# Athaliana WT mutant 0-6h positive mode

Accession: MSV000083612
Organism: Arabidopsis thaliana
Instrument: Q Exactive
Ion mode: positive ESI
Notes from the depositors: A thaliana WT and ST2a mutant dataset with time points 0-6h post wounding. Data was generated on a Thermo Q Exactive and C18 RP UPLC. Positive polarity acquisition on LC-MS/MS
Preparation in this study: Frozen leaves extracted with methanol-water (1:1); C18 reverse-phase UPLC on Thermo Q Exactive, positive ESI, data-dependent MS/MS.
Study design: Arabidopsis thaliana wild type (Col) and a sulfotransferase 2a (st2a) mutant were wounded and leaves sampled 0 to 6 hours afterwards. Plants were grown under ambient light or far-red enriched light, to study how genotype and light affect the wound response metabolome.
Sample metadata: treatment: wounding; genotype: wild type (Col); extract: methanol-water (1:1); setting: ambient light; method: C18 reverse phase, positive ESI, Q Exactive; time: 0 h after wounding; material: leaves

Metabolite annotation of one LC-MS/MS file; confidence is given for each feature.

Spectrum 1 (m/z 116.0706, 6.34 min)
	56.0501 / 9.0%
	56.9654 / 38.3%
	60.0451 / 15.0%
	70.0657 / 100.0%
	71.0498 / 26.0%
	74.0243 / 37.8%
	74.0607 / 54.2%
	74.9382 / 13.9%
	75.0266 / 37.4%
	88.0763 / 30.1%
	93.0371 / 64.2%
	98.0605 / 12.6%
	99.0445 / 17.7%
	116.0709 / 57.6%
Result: Ion formula C5H10NO2+; adduct and structure open. Possibly formed in the source.
Fragment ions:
  116.0709: C5H10NO2+ precursor
  99.0445: C5H7O2+ loss of NH3
  98.0605: C5H8NO+ loss of H2O
  88.0763: C4H10NO+ loss of CO
  74.0607: C3H8NO+ loss of C2H2O
  74.0243: C2H4NO2+ loss of C3H6
  71.0498: C4H7O+ loss of CH3NO
  70.0657: C4H8N+ loss of CH2O2
  60.0451: C2H6NO+ loss of C3H4O
  56.0501: C3H6N+ loss of C2H4O2

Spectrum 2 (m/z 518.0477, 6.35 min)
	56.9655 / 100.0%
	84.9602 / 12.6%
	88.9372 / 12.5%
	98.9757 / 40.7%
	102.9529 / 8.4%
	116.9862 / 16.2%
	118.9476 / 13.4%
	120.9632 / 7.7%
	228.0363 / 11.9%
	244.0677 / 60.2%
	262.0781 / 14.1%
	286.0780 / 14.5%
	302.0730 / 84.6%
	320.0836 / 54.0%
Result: No annotation.

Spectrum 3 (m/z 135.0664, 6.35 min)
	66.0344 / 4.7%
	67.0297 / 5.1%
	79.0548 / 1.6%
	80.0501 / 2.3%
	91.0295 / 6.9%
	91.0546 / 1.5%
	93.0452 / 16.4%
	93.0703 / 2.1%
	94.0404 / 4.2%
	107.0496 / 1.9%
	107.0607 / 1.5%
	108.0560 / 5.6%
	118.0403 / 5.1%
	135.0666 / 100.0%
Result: Likely formula C6H6N4 ([M+H]+, ion C6H7N4+).
Fragment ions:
  135.0666: C6H7N4+ precursor
  118.0403: C6H4N3+ loss of NH3
  108.0560: C5H6N3+ loss of HCN
  94.0404: C4H4N3+ loss of C2H3N
  93.0452: C5H5N2+ loss of CH2N2
  91.0295: C5H3N2+ loss of CH4N2
  80.0501: C5H6N+ loss of CHN3
  67.0297: C3H3N2+ loss of C3H4N2
  66.0344: C4H4N+ loss of C2H3N3
Structure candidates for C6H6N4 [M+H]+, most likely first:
  2-amino-4-methylpyrimidine-5-carbonitrile, Cc1nc(N)ncc1C#N 0.11
  not listed 0.89

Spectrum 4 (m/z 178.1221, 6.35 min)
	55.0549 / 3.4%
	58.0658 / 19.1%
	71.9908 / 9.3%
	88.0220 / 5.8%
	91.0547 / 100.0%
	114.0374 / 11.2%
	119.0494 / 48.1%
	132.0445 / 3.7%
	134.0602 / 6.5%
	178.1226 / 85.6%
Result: Ion formula C11H16NO+; adduct and structure open.
Fragment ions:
  178.1226: C11H16NO+ precursor
  134.0602: C8H8NO+ loss of C3H8
  119.0494: C8H7O+ loss of C3H9N
  91.0547: C7H7+ loss of C4H9NO
  58.0658: C3H8N+ loss of C8H8O
Structure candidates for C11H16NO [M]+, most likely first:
  trimethyl-(2-oxo-1-phenylethyl)azanium, C[N+](C)(C)C(C=O)c1ccccc1 0.09
  (4-formylphenyl)methyl-trimethylazanium, C[N+](C)(C)Cc1ccc(C=O)cc1 0.09
  trimethyl(phenacyl)azanium, C[N+](C)(C)CC(=O)c1ccccc1 0.07
  not listed 0.75

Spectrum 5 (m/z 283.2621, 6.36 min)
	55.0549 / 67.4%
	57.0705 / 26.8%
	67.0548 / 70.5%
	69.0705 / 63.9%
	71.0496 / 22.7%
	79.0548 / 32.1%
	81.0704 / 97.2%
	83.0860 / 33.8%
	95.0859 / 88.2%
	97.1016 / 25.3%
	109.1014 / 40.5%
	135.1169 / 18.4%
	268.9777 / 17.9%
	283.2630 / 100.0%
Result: Likely formula C18H34O2 ([M+H]+, ion C18H35O2+).
Fragment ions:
  283.2630: C18H35O2+ precursor
  135.1169: C10H15+ loss of C8H20O2
  109.1014: C8H13+ loss of C10H22O2
  97.1016: C7H13+ loss of C11H22O2
  95.0859: C7H11+ loss of C11H24O2
  83.0860: C6H11+
  81.0704: C6H9+
  79.0548: C6H7+
  71.0496: C4H7O+
  69.0705: C5H9+
  67.0548: C5H7+
  57.0705: C4H9+
  55.0549: C4H7+

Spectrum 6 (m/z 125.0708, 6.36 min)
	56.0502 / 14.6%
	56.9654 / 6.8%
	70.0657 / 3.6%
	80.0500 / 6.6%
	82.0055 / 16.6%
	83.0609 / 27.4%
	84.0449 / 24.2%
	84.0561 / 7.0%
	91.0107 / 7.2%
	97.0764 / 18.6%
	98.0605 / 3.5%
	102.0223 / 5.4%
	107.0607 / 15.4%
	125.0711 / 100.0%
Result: Ion formula C6H9N2O+; adduct and structure open.
Fragment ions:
  125.0711: C6H9N2O+ precursor
  107.0607: C6H7N2+ loss of H2O
  98.0605: C5H8NO+ loss of HCN
  97.0764: C5H9N2+ loss of CO
  84.0449: C4H6NO+ loss of C2H3N
  83.0609: C4H7N2+ loss of C2H2O
  80.0500: C5H6N+ loss of CH3NO
  70.0657: C4H8N+ loss of C2HNO
  56.0502: C3H6N+ loss of C3H3NO

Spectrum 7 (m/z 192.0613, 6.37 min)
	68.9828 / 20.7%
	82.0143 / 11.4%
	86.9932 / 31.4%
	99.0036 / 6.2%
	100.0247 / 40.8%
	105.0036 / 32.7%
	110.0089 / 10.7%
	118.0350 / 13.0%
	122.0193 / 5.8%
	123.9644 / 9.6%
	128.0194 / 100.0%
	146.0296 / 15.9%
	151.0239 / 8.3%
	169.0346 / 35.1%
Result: No annotation.

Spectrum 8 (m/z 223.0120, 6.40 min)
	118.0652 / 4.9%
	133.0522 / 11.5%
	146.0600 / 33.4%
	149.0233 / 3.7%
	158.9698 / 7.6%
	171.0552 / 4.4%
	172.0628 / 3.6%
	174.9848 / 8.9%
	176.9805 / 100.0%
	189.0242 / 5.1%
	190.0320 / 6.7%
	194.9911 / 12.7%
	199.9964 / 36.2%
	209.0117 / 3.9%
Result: Not annotated.

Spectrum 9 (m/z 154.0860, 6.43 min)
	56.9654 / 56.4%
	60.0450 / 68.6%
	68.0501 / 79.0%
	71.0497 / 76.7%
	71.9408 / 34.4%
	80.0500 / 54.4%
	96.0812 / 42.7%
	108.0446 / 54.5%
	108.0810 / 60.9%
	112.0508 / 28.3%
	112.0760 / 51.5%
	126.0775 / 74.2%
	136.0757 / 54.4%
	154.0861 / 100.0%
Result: Ion formula C8H12NO2+; adduct and structure open.
Fragment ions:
  154.0861: C8H12NO2+ precursor
  136.0757: C8H10NO+ loss of H2O
  112.0760: C6H10NO+ loss of C2H2O
  108.0810: C7H10N+ loss of CH2O2
  108.0446: C6H6NO+ loss of C2H6O
  96.0812: C6H10N+ loss of C2H2O2
  80.0500: C5H6N+ loss of C3H6O2
  71.0497: C4H7O+ loss of C4H5NO
  68.0501: C4H6N+ loss of C4H6O2
  60.0450: C2H6NO+ loss of C6H6O

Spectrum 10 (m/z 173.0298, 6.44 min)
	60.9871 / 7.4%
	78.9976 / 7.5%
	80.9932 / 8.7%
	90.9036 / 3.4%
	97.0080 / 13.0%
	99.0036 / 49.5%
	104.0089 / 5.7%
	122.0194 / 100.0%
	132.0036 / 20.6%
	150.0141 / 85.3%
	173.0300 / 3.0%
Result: Unknown.

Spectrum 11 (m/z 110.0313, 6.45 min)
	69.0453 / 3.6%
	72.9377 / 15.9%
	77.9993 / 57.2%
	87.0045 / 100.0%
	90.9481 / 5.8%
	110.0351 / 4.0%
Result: No confident match or formula.

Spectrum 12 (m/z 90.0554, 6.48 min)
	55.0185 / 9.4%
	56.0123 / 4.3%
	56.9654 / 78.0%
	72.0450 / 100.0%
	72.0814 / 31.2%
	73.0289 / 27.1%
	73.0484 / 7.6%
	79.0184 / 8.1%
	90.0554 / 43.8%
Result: Ion formula C3H8NO2+; adduct and structure open.
Fragment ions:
  90.0554: C3H8NO2+ precursor
  73.0289: C3H5O2+ loss of NH3
  72.0450: C3H6NO+ loss of H2O
  56.0123: C2H2NO+ loss of CH6O
  55.0185: C3H3O+ loss of H2O + NH3

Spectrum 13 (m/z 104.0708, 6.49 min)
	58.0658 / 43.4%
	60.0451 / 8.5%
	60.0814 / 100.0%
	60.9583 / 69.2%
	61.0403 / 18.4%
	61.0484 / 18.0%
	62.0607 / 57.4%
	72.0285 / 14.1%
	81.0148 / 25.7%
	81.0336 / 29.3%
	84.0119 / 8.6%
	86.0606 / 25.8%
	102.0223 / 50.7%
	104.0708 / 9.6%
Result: Ion formula C4H10NO2+; adduct and structure open.
Fragment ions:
  104.0708: C4H10NO2+ precursor
  86.0606: C4H8NO+ loss of H2O
  62.0607: C2H8NO+ loss of C2H2O
  60.0814: C3H10N+ loss of CO2
  60.0451: C2H6NO+ loss of C2H4O
  58.0658: C3H8N+ loss of CH2O2

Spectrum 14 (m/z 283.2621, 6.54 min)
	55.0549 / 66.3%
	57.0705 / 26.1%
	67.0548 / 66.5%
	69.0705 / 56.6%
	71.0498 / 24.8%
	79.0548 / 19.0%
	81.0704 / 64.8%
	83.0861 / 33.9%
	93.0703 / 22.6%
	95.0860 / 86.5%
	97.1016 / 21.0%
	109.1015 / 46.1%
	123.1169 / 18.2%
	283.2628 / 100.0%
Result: Likely formula C18H34O2 ([M+H]+, ion C18H35O2+).
Fragment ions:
  283.2628: C18H35O2+ precursor
  123.1169: C9H15+ loss of C9H20O2
  109.1015: C8H13+ loss of C10H22O2
  97.1016: C7H13+ loss of C11H22O2
  95.0860: C7H11+ loss of C11H24O2
  93.0703: C7H9+ loss of C11H26O2
  83.0861: C6H11+
  81.0704: C6H9+
  79.0548: C6H7+
  71.0498: C4H7O+
  69.0705: C5H9+
  67.0548: C5H7+
  57.0705: C4H9+
  55.0549: C4H7+

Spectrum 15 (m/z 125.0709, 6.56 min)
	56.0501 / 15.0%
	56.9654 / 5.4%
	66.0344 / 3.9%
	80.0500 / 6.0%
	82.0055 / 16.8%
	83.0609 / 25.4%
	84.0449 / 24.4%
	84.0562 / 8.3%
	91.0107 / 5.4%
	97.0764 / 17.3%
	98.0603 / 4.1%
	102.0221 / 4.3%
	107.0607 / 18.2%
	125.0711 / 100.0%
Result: Ion formula C6H9N2O+; adduct and structure open.
Fragment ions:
  125.0711: C6H9N2O+ precursor
  107.0607: C6H7N2+ loss of H2O
  98.0603: C5H8NO+ loss of HCN
  97.0764: C5H9N2+ loss of CO
  84.0449: C4H6NO+ loss of C2H3N
  83.0609: C4H7N2+ loss of C2H2O
  80.0500: C5H6N+ loss of CH3NO
  66.0344: C4H4N+ loss of C2H5NO
  56.0501: C3H6N+ loss of C3H3NO

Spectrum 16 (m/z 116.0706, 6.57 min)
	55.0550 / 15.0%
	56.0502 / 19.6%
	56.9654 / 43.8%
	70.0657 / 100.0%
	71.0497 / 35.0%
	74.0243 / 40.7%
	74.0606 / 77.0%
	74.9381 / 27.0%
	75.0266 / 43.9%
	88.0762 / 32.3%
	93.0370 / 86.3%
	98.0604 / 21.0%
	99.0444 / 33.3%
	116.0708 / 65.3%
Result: Likely formula C5H9NO2 ([M+H]+, ion C5H10NO2+).
Fragment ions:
  116.0708: C5H10NO2+ precursor
  99.0444: C5H7O2+ loss of NH3
  98.0604: C5H8NO+ loss of H2O
  88.0762: C4H10NO+ loss of CO
  74.0606: C3H8NO+ loss of C2H2O
  74.0243: C2H4NO2+ loss of C3H6
  71.0497: C4H7O+ loss of CH3NO
  70.0657: C4H8N+ loss of CH2O2
  56.0502: C3H6N+ loss of C2H4O2
  55.0550: C4H7+ loss of CH3NO2
Structure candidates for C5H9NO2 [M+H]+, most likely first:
  Allylglycine, C=CCC(N)C(=O)O 0.11
  Proline, O=C(O)C1CCCN1 0.08
  3-amino-5-methyloxolan-2-one, CC1CC(N)C(=O)O1 0.04
  not listed 0.77

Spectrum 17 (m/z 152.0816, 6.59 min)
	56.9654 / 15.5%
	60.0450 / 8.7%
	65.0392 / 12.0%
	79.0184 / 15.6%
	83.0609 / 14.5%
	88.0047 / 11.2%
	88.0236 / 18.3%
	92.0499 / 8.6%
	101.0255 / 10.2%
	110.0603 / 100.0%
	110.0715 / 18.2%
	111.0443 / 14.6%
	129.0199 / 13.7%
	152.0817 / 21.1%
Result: Likely formula C7H9N3O ([M+H]+, ion C7H10N3O+).
Fragment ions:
  152.0817: C7H10N3O+ precursor
  110.0715: C5H8N3+ loss of C2H2O
  110.0603: C6H8NO+ loss of CH2N2
  92.0499: C6H6N+ loss of CH4N2O
  83.0609: C4H7N2+ loss of C3H3NO
  79.0184: C5H3O+ loss of C2H7N3
  65.0392: C5H5+ loss of C2H5N3O
  60.0450: C2H6NO+ loss of C5H4N2

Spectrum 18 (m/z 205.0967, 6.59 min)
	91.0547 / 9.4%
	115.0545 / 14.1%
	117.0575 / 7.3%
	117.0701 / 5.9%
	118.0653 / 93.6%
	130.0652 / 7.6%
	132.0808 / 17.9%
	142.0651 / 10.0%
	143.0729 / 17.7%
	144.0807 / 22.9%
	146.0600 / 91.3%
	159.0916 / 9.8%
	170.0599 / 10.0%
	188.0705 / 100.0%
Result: [M+H]+, C11H12N2O2, NC(Cc1c[nH]c2ccccc12)C(=O)O, Tryptophan [level 2].
Fragment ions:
  188.0705: C11H10NO2+ loss of NH3
  170.0599: C11H8NO+ loss of H2O + NH3
  159.0916: C10H11N2+ tryptophan immonium
  146.0600: C9H8NO+ loss of C2H5NO
  144.0807: C10H10N+ loss of CH3NO2
  143.0729: C10H9N+•
  142.0651: C10H8N+ loss of CH5NO2
  132.0808: C9H10N+ (*Cc1c[nH]c2ccccc12)
  130.0652: C9H8N+ indolylmethyl (quinolinium)
  118.0653: C8H8N+ (*c1c[nH]c2ccccc12)
  117.0701: C9H9+ loss of C2H4N2O2
  115.0545: C9H7+ loss of C2H6N2O2
  91.0547: C7H7+ loss of C4H6N2O2

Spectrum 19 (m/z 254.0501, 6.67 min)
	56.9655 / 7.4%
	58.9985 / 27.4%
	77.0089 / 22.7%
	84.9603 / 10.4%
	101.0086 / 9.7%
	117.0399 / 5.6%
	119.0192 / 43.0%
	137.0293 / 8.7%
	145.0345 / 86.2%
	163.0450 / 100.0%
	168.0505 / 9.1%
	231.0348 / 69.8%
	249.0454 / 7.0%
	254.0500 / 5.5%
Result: No confident match or formula.

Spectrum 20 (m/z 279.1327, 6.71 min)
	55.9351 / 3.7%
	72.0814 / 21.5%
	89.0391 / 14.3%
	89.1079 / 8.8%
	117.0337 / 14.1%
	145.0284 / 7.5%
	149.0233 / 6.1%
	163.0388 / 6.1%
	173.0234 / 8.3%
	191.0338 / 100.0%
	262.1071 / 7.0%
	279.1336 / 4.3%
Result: Level 3: related to the [M+H]+ ion of Caffeoyl putrescin, NCCCCNC(=O)C=Cc1ccc(O)c(O)c1, with +CO (+27.9949 Da). Ion C14H19N2O4+, neutral C14H18N2O4. The link is tentative.
Fragment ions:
  279.1336: C14H19N2O4+ precursor
  191.0338: C10H7O4+ loss of C4H12N2
  163.0388: C9H7O3+ loss of C5H12N2O
  145.0284: C9H5O2+ loss of C5H14N2O2
  117.0337: C8H5O+ loss of C6H14N2O3
  89.1079: C4H13N2+ loss of C10H6O4
  89.0391: C7H5+ loss of C7H14N2O4
  72.0814: C4H10N+

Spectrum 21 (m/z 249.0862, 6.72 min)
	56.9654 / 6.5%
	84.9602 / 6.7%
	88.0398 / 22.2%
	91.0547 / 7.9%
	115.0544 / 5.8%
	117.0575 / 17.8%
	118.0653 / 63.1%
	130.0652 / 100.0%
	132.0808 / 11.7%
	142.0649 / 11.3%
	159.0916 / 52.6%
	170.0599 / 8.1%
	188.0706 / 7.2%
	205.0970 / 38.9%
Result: Likely formula C12H12N2O4 ([M+H]+, ion C12H13N2O4+). Likely class: Carboxylic acids and derivatives.
Fragment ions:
  205.0970: C11H13N2O2+ loss of CO2
  188.0706: C11H10NO2+ loss of CH3NO2
  170.0599: C11H8NO+ loss of CH5NO3
  159.0916: C10H11N2+ loss of C2H2O4
  142.0649: C10H8N+ loss of C2H5NO4
  132.0808: C9H10N+ loss of C3H3NO4
  130.0652: C9H8N+ loss of C3H5NO4
  118.0653: C8H8N+ loss of C4H5NO4
  117.0575: C8H7N+•
  115.0544: C9H7+ loss of C3H6N2O4
  91.0547: C7H7+ loss of C5H6N2O4
  88.0398: C3H6NO2+ loss of C9H7NO2

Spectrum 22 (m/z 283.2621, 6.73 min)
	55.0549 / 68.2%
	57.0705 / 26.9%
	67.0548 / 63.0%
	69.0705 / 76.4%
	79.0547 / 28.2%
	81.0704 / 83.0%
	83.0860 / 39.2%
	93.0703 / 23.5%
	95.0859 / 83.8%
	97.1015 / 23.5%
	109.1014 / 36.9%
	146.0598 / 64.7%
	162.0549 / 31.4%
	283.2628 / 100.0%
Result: Likely formula C18H34O2 ([M+H]+, ion C18H35O2+).
Fragment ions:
  283.2628: C18H35O2+ precursor
  109.1014: C8H13+ loss of C10H22O2
  97.1015: C7H13+ loss of C11H22O2
  95.0859: C7H11+ loss of C11H24O2
  93.0703: C7H9+ loss of C11H26O2
  83.0860: C6H11+
  81.0704: C6H9+
  79.0547: C6H7+
  69.0705: C5H9+
  67.0548: C5H7+
  57.0705: C4H9+
  55.0549: C4H7+

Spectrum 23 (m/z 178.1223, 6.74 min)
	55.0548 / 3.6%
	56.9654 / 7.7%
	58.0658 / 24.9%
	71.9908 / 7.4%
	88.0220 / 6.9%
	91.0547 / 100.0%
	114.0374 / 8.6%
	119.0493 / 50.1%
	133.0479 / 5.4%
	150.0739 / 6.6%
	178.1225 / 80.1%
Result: Ion formula C11H16NO+; adduct and structure open.
Fragment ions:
  178.1225: C11H16NO+ precursor
  119.0493: C8H7O+ loss of C3H9N
  91.0547: C7H7+ loss of C4H9NO
  58.0658: C3H8N+ loss of C8H8O
Structure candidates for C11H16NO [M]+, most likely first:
  trimethyl-(2-oxo-1-phenylethyl)azanium, C[N+](C)(C)C(C=O)c1ccccc1 0.09
  (4-formylphenyl)methyl-trimethylazanium, C[N+](C)(C)Cc1ccc(C=O)cc1 0.09
  trimethyl(phenacyl)azanium, C[N+](C)(C)CC(=O)c1ccccc1 0.07
  not listed 0.75

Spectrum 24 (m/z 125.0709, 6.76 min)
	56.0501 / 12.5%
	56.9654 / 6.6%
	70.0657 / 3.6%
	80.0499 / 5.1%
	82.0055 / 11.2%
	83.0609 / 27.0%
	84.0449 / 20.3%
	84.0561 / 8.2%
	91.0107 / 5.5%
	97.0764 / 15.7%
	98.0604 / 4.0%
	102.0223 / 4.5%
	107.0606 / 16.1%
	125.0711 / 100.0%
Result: Ion formula C6H9N2O+; adduct and structure open.
Fragment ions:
  125.0711: C6H9N2O+ precursor
  107.0606: C6H7N2+ loss of H2O
  98.0604: C5H8NO+ loss of HCN
  97.0764: C5H9N2+ loss of CO
  84.0449: C4H6NO+ loss of C2H3N
  83.0609: C4H7N2+ loss of C2H2O
  80.0499: C5H6N+ loss of CH3NO
  70.0657: C4H8N+ loss of C2HNO
  56.0501: C3H6N+ loss of C3H3NO

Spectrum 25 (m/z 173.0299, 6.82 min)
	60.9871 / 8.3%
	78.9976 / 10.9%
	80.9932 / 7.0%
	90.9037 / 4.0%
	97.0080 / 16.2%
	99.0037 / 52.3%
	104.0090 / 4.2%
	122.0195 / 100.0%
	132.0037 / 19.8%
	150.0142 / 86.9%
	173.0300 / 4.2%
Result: Not annotated.

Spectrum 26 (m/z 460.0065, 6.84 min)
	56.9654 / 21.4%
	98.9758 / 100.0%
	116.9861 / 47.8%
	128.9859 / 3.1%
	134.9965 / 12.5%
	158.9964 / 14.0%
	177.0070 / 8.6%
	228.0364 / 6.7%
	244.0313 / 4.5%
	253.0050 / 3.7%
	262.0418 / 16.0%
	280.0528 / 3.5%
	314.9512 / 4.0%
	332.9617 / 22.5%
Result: No annotation.

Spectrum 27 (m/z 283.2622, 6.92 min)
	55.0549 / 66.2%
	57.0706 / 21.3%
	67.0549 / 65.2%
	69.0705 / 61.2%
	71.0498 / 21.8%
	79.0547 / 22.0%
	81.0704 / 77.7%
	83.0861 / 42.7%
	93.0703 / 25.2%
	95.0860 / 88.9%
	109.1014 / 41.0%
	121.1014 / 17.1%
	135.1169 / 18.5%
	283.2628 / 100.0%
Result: Likely formula C18H34O2 ([M+H]+, ion C18H35O2+).
Fragment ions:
  283.2628: C18H35O2+ precursor
  135.1169: C10H15+ loss of C8H20O2
  121.1014: C9H13+ loss of C9H22O2
  109.1014: C8H13+ loss of C10H22O2
  95.0860: C7H11+ loss of C11H24O2
  93.0703: C7H9+ loss of C11H26O2
  83.0861: C6H11+
  81.0704: C6H9+
  79.0547: C6H7+
  71.0498: C4H7O+
  69.0705: C5H9+
  67.0549: C5H7+
  57.0706: C4H9+
  55.0549: C4H7+

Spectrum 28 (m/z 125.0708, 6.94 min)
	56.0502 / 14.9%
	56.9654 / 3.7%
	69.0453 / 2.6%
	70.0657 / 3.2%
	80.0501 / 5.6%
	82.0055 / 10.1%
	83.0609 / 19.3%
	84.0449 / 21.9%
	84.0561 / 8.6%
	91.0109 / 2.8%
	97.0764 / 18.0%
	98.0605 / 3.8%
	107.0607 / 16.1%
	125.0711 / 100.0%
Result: Ion formula C6H9N2O+; adduct and structure open.
Fragment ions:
  125.0711: C6H9N2O+ precursor
  107.0607: C6H7N2+ loss of H2O
  98.0605: C5H8NO+ loss of HCN
  97.0764: C5H9N2+ loss of CO
  84.0449: C4H6NO+ loss of C2H3N
  83.0609: C4H7N2+ loss of C2H2O
  80.0501: C5H6N+ loss of CH3NO
  70.0657: C4H8N+ loss of C2HNO
  69.0453: C3H5N2+ loss of C3H4O
  56.0502: C3H6N+ loss of C3H3NO

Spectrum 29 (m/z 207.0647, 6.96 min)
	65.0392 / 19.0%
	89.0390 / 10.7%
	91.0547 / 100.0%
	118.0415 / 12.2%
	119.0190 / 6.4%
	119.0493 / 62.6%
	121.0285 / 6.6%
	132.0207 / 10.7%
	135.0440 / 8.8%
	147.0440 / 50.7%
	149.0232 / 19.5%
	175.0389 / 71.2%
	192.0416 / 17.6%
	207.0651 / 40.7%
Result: Level 2: Sinapic acid | C11H12O5 | [M+H-H2O]+ | COc1cc(C=CC(=O)O)cc(OC)c1O.
Fragment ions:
  207.0651: C11H11O4+ precursor
  192.0416: C10H8O4+•
  175.0389: C10H7O3+ loss of CH4O
  149.0232: C8H5O3+ loss of C3H6O
  147.0440: C9H7O2+ coumaroyl acylium
  135.0440: C8H7O2+ loss of C3H4O2
  121.0285: C7H5O2+ loss of C4H6O2
  119.0493: C8H7O+ loss of C3H4O3
  118.0415: C8H6O+•
  91.0547: C7H7+ benzyl/tropylium
  89.0390: C7H5+ loss of C4H6O4
  65.0392: C5H5+ loss of C6H6O4

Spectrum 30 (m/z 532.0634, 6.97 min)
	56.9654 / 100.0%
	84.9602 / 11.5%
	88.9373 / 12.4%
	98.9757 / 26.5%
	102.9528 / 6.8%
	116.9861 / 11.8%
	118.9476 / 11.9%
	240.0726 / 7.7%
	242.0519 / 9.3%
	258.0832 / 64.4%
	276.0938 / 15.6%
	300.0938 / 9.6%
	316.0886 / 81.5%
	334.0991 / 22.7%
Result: No confident match or formula.

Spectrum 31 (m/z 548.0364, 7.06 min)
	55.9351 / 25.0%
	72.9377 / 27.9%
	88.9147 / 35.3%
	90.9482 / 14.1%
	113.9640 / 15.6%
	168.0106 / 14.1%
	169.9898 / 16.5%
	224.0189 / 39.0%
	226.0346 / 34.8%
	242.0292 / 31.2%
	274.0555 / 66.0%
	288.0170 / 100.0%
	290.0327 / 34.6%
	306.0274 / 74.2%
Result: No annotation.

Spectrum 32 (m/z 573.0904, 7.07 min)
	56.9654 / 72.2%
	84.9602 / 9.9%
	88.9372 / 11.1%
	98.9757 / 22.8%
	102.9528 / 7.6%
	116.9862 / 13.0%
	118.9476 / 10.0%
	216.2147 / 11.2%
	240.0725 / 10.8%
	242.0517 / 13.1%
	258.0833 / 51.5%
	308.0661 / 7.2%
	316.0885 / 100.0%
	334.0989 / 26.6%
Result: Not annotated.

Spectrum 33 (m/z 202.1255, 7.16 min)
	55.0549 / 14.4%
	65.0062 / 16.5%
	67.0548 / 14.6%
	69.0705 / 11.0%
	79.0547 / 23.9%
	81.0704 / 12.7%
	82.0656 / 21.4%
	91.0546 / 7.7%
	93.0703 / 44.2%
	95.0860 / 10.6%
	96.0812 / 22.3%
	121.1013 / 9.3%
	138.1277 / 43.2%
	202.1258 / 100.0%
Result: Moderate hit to 9-methanesulfinylnonanenitrile, C(CCCC#N)CCCCS(C)=O; C10H19NOS as [M+H]+. The formula is firmer than the structure. Belongs to Organosulfur compounds > Sulfoxides.
Fragment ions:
  202.1258: C10H20NOS+ precursor
  138.1277: C9H16N+ loss of CH4OS
  121.1013: C9H13+ loss of CH7NOS
  96.0812: C6H10N+ loss of C4H10OS
  95.0860: C7H11+ loss of C3H9NOS
  93.0703: C7H9+ loss of C3H11NOS
  82.0656: C5H8N+ loss of C5H12OS
  81.0704: C6H9+ loss of C4H11NOS
  79.0547: C6H7+ loss of C4H13NOS
